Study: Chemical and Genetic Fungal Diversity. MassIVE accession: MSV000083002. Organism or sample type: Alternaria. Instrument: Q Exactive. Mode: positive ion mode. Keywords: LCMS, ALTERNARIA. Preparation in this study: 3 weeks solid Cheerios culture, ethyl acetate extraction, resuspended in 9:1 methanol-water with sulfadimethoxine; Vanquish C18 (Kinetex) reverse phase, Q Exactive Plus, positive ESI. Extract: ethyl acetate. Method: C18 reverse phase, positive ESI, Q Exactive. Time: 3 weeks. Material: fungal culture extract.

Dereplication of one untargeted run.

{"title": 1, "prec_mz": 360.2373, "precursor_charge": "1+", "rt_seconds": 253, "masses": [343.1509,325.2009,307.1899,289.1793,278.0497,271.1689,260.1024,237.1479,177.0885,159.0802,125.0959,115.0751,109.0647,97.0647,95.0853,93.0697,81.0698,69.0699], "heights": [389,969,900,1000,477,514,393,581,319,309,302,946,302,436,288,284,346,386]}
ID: C18H34NO6+; most likely C18H30O6 as [M+NH4]+. No structure assigned. (p = 0.97).
Peak formulas, by exact mass: 69.0699 C5H9+; 81.0698 C6H9+; 93.0697 C7H9+; 95.0853 C7H11+; 97.0647 C6H9O+; 109.0647 C7H9O+; 115.0751 C6H11O2+; 125.0959 C8H13O+; 159.0802 C11H11O+; 271.1689 C18H23O2+ (H11NO4 lost); 289.1793 C18H25O3+ (H9NO3 lost); 307.1899 C18H27O4+ (2 H2O + NH3 lost); 325.2009 C18H29O5+ (H2O + NH3 lost)

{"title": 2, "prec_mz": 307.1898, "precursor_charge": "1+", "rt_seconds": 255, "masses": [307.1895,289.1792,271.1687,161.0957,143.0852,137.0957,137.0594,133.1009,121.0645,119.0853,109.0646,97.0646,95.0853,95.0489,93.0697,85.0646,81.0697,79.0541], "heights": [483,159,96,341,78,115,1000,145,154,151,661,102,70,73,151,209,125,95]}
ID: The ion is C18H27O4+. (p = 0.99).
Peak formulas, by exact mass: 79.0541 C6H7+; 81.0697 C6H9+; 85.0646 C5H9O+; 93.0697 C7H9+; 95.0489 C6H7O+; 95.0853 C7H11+; 97.0646 C6H9O+; 109.0646 C7H9O+; 119.0853 C9H11+; 121.0645 C8H9O+; 133.1009 C10H13+; 137.0594 C8H9O2+; 137.0957 C9H13O+; 143.0852 C11H11+; 161.0957 C11H13O+; 271.1687 C18H23O2+ (2 H2O lost); 289.1792 C18H25O3+ (H2O lost); 307.1895 precursor

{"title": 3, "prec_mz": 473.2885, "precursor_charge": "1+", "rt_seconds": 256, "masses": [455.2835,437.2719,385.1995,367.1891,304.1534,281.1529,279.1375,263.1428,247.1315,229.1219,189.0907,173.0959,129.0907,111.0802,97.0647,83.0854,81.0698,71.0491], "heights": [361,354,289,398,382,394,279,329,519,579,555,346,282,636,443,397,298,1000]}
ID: The ion is C28H41O6+. (p = 0.93).
Peak formulas, by exact mass: 71.0491 C4H7O+; 81.0698 C6H9+; 83.0854 C6H11+; 97.0647 C6H9O+; 111.0802 C7H11O+; 129.0907 C7H13O2+; 173.0959 C12H13O+; 189.0907 C12H13O2+; 229.1219 C15H17O2+; 247.1315 C15H19O3+; 281.1529 C19H21O2+; 385.1995 C23H29O5+ (C5H12O lost)
